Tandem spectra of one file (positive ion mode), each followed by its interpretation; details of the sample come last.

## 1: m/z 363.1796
x=107.086, int=0.124, id=C8H11+
x=109.065, int=0.120, id=C7H9O+
x=119.086, int=0.119, id=C9H11+
x=123.081, int=0.115, id=C8H11O+
x=157.101, int=0.132, id=C12H13+
x=171.116, int=0.120, id=C13H15+
x=281.154, int=0.140, id=C19H21O2+
x=285.149, int=0.115, id=C18H21O3+
x=299.164, int=0.253, id=C19H23O3+
x=317.175, int=0.137, id=C19H25O4+
x=327.160, int=0.194, id=C20H23O4+
x=345.133, int=0.139
x=345.170, int=0.418, id=C20H25O5+
x=363.179, int=1.000, id=C20H27O6+ (precursor)
Interpretation: Ion formula C20H27O6+; adduct and structure open. It comes off at 6.1 min.

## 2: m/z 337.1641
x=107.086, int=0.221, id=C8H11+
x=123.081, int=0.217, id=C8H11O+
x=133.101, int=0.237, id=C10H13+
x=157.101, int=0.223, id=C12H13+
x=171.117, int=0.212, id=C13H15+
x=231.138, int=0.220, id=C15H19O2+
x=245.153, int=0.278, id=C16H21O2+
x=255.138, int=0.214, id=C17H19O2+
x=273.149, int=0.349, id=C17H21O3+
x=291.160, int=0.273, id=C17H23O4+
x=301.144, int=0.317, id=C18H21O4+
x=301.180, int=0.266
x=319.155, int=0.491, id=C18H23O5+
x=337.164, int=1.000, id=C18H25O6+ (precursor)
Interpretation: Ion formula C18H25O6+; adduct and structure open. It comes off at 6.1 min.

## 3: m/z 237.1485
x=109.065, int=0.093, id=C7H9O+
x=119.086, int=0.092, id=C9H11+
x=121.065, int=0.086, id=C8H9O+
x=135.080, int=0.078, id=C9H11O+
x=139.075, int=0.074, id=C8H11O2+
x=159.117, int=0.338, id=C12H15+
x=161.096, int=0.083, id=C11H13O+
x=163.075, int=0.095, id=C10H11O2+
x=173.133, int=0.076, id=C13H17+
x=177.127, int=0.147, id=C12H17O+
x=179.107, int=0.092, id=C11H15O2+
x=181.086, int=0.152, id=C10H13O3+
x=219.138, int=0.176, id=C14H19O2+
x=237.148, int=1.000, id=C14H21O3+ (precursor)
Interpretation: Ion formula C14H21O3+; adduct and structure open. May be an in-source fragment. It comes off at 6.1 min.

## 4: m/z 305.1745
x=93.070, int=0.194, id=C7H9+
x=95.086, int=0.203, id=C7H11+
x=107.086, int=0.238, id=C8H11+
x=109.065, int=0.200, id=C7H9O+
x=135.080, int=0.212, id=C9H11O+
x=137.060, int=0.283, id=C8H9O2+
x=159.117, int=0.195, id=C12H15+
x=169.122, int=0.201, id=C10H17O2+
x=171.117, int=0.209, id=C13H15+
x=187.112, int=0.203, id=C13H15O+
x=247.133, int=0.367, id=C15H19O3+
x=287.129, int=0.213
x=287.165, int=0.452, id=C18H23O3+
x=305.175, int=1.000, id=C18H25O4+ (precursor)
Interpretation: Ion formula C18H25O4+; adduct and structure open. It comes off at 6.2 min.

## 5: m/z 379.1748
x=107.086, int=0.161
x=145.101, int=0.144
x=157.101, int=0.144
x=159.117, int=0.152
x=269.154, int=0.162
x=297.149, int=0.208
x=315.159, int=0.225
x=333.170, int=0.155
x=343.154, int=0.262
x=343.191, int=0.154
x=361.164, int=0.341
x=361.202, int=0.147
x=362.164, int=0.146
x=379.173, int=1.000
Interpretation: Unassigned. It comes off at 6.2 min.

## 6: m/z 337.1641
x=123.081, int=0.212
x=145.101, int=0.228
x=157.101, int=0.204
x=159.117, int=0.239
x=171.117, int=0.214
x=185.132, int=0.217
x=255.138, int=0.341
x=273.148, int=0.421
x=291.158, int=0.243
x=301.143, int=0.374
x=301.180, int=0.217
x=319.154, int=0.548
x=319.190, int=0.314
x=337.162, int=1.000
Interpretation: Unknown. It comes off at 6.2 min.

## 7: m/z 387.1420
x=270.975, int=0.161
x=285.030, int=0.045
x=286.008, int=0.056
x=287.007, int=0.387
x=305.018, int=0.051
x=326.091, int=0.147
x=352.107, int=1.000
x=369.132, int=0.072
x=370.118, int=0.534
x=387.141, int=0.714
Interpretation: Unknown. It comes off at 6.3 min.

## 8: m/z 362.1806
x=85.029, int=0.094, id=C4H5O2+
x=111.044, int=0.060, id=C6H7O2+
x=127.039, int=0.062, id=C6H7O3+
x=145.050, int=1.000, id=C6H9O4+
x=199.096, int=0.250, id=C10H15O4+
x=217.107, int=0.167, id=C10H17O5+
x=309.133, int=0.073, id=C16H21O6+
x=327.144, int=0.049, id=C16H23O7+
x=345.155, int=0.057, id=C16H25O8+
Interpretation: Ion C16H28NO8+, likely [M+NH4]+ of C16H24O8; structure open. It comes off at 6.3 min.

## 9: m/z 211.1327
x=95.086, int=0.341, id=C7H11+
x=107.086, int=0.322, id=C8H11+
x=109.102, int=0.180, id=C8H13+
x=113.060, int=0.660, id=C6H9O2+
x=119.086, int=0.261, id=C9H11+
x=123.081, int=0.185, id=C8H11O+
x=123.117, int=0.200, id=C9H15+
x=135.081, int=0.241, id=C9H11O+
x=135.117, int=0.256, id=C10H15+
x=147.117, int=0.359, id=C11H15+
x=151.112, int=1.000, id=C10H15O+
x=175.112, int=0.175, id=C12H15O+
x=175.148, int=0.172
x=193.122, int=0.210, id=C12H17O2+
Interpretation: Ion formula C12H19O3+; adduct and structure open. It comes off at 6.3 min.

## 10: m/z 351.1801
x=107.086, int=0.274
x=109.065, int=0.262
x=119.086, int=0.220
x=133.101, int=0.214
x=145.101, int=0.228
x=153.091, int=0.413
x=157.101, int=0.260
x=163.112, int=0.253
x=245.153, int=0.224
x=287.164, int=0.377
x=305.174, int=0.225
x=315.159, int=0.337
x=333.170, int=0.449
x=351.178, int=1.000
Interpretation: No confident match or formula. It comes off at 6.3 min.

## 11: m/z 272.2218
x=81.070, int=0.451, id=C6H9+
x=93.070, int=0.492, id=C7H9+
x=95.086, int=0.881, id=C7H11+
x=107.086, int=0.538, id=C8H11+
x=109.102, int=0.494, id=C8H13+
x=121.101, int=0.640, id=C9H13+
x=123.081, int=0.528, id=C8H11O+
x=145.101, int=0.370, id=C11H13+
x=163.148, int=0.381, id=C12H19+
x=187.148, int=1.000, id=C14H19+
x=205.159, int=0.583, id=C14H21O+
x=222.185, int=0.383, id=C14H24NO+
x=237.149, int=0.484
x=240.196, int=0.563, id=C14H26NO2+
Interpretation: Ion formula C15H30NO3+; adduct and structure open. It comes off at 6.3 min.

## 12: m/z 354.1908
x=101.060, int=0.559, id=C5H9O2+
x=217.123, int=0.136, id=C14H17O2+
x=231.138, int=0.193, id=C15H19O2+
x=245.153, int=0.301, id=C16H21O2+
x=255.138, int=0.216, id=C17H19O2+
x=273.149, int=0.454, id=C17H21O3+
x=277.144, int=0.147, id=C16H21O4+
x=291.159, int=0.452, id=C17H23O4+
x=301.144, int=0.403, id=C18H21O4+
x=301.180, int=0.237
x=319.154, int=1.000, id=C18H23O5+
x=319.190, int=0.249
x=337.164, int=0.788, id=C18H25O6+
x=354.192, int=0.204, id=C18H28NO6+ (precursor)
Interpretation: Ion C18H28NO6+, likely [M+NH4]+ of C18H24O6; structure open. It comes off at 6.3 min.

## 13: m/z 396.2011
x=95.086, int=0.148, id=C7H11+
x=215.127, int=0.569, id=C11H19O4+
x=269.154, int=0.220, id=C18H21O2+
x=287.164, int=0.172, id=C18H23O3+
x=297.149, int=0.256, id=C19H21O3+
x=301.144, int=0.188, id=C18H21O4+
x=315.159, int=0.526, id=C19H23O4+
x=333.170, int=0.370, id=C19H25O5+
x=343.154, int=0.448, id=C20H23O5+
x=343.191, int=0.207
x=361.127, int=0.190
x=361.165, int=1.000, id=C20H25O6+
x=379.176, int=0.675, id=C20H27O7+
x=396.204, int=0.230, id=C20H30NO7+ (precursor)
Interpretation: Ion C20H30NO7+, likely [M+NH4]+ of C20H26O7; structure open. It comes off at 6.3 min.

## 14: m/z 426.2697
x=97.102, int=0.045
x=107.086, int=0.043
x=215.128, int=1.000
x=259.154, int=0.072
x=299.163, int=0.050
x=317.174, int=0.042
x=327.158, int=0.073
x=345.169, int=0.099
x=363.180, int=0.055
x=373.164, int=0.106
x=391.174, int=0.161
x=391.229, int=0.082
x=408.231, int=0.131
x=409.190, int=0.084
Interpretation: No confident match or formula. It comes off at 6.4 min.

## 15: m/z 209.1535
x=93.070, int=0.435, id=C7H9+
x=95.086, int=0.327, id=C7H11+
x=105.070, int=0.542, id=C8H9+
x=107.086, int=0.437, id=C8H11+
x=109.102, int=0.306, id=C8H13+
x=119.086, int=1.000, id=C9H11+
x=121.101, int=0.460, id=C9H13+
x=123.081, int=0.335, id=C8H11O+
x=131.086, int=0.598, id=C10H11+
x=133.101, int=0.832, id=C10H13+
x=149.133, int=0.402, id=C11H17+
x=151.112, int=0.863, id=C10H15O+
x=173.132, int=0.471, id=C13H17+
x=191.143, int=0.287, id=C13H19O+
Interpretation: Ion formula C13H21O2+; adduct and structure open. It comes off at 6.4 min.

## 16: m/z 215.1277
x=83.050, int=0.332, id=C5H7O+
x=85.065, int=0.049, id=C5H9O+
x=95.086, int=0.049, id=C7H11+
x=101.060, int=0.960, id=C5H9O2+
x=111.044, int=1.000, id=C6H7O2+
x=119.086, int=0.046, id=C9H11+
x=129.055, int=0.940, id=C6H9O3+
x=133.101, int=0.041, id=C10H13+
x=137.096, int=0.053, id=C9H13O+
x=147.065, int=0.425, id=C6H11O4+
x=161.132, int=0.044
x=179.107, int=0.047, id=C11H15O2+
x=179.143, int=0.061
x=215.128, int=0.602, id=C11H19O4+ (precursor)
Interpretation: Ion formula C11H19O4+; adduct and structure open. It comes off at 6.4 min.

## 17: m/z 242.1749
x=81.070, int=0.203, id=C6H9+
x=95.086, int=0.328, id=C7H11+
x=105.070, int=0.140, id=C8H9+
x=119.086, int=0.216, id=C9H11+
x=123.081, int=0.165, id=C8H11O+
x=133.101, int=0.207, id=C10H13+
x=137.133, int=0.148, id=C10H17+
x=161.132, int=1.000, id=C12H17+
x=171.117, int=0.256, id=C13H15+
x=179.143, int=0.578, id=C12H19O+
x=189.127, int=0.403, id=C13H17O+
x=207.138, int=0.308, id=C13H19O2+
x=225.148, int=0.286, id=C13H21O3+
x=242.175, int=0.236, id=C13H24NO3+ (precursor)
Interpretation: Ion formula C13H24NO3+; adduct and structure open. It comes off at 6.4 min.

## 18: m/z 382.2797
x=97.065, int=0.250, id=C6H9O+
x=115.076, int=1.000, id=C6H11O2+
x=117.091, int=0.377, id=C6H13O2+
x=173.117, int=0.071, id=C9H17O3+
x=175.133, int=0.106, id=C9H19O3+
x=231.159, int=0.080
x=301.143, int=0.044
x=319.154, int=0.042
x=329.175, int=0.040
x=347.149, int=0.082
x=347.186, int=0.051
x=365.159, int=0.062
Interpretation: Ion C18H40NO7+, likely [M+NH4]+ of C18H36O7; structure open. Class: Organooxygen compounds. It comes off at 6.4 min.
Structure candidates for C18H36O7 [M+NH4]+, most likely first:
  CC(O)COC(C)COC(C)COC(C)COC(C)COCC1CO1 (in silico), p=7%
  CC(O)COC(C)COCC(C)OCC(C)OCC1COC(C)(C)O1, p=4%
  CC(=O)COCC(C)OCC(C)OCC(C)OCC(C)OCC(C)O (in silico), p=3%
  not listed, p=86%

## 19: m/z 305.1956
x=83.050, int=0.142, id=C5H7O+
x=101.060, int=0.731, id=C5H9O2+
x=105.091, int=0.044, id=C5H13O2+
x=111.044, int=1.000, id=C6H7O2+
x=129.055, int=0.965, id=C6H9O3+
x=147.065, int=0.653, id=C6H11O4+
x=197.117, int=0.051
x=201.112, int=0.071, id=C10H17O4+
x=215.128, int=0.936, id=C11H19O4+
x=287.185, int=0.251, id=C15H27O5+
Interpretation: Ion C15H29O6+, likely [M+H]+ of C15H28O6; structure open. Class: Fatty Acyls. It comes off at 6.4 min.
Structure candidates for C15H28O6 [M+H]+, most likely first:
  CC(C)(CO)COC(=O)CCCCC(=O)OCCCCO (in silico), p=9%
  O=C(CCCCC(=O)OCCCCCO)OCCCCO (in silico), p=6%
  not listed, p=85%

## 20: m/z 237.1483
x=119.086, int=0.040, id=C9H11+
x=137.096, int=0.612, id=C9H13O+
x=159.117, int=0.056, id=C12H15+
x=179.107, int=1.000, id=C11H15O2+
x=219.138, int=0.074, id=C14H19O2+
x=237.148, int=0.160, id=C14H21O3+ (precursor)
Interpretation: Ion formula C14H21O3+; adduct and structure open. It comes off at 6.5 min.

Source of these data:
Source given for the study: environmental samples
Mass spectrometer: Q Exactive
Setting: nearshore
Depth (m): 12
Material: seawater dissolved organic matter
Extract: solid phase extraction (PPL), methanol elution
Method: C18 reverse phase, Q Exactive
Dataset: DOM samples from Aruba 2019
Accession: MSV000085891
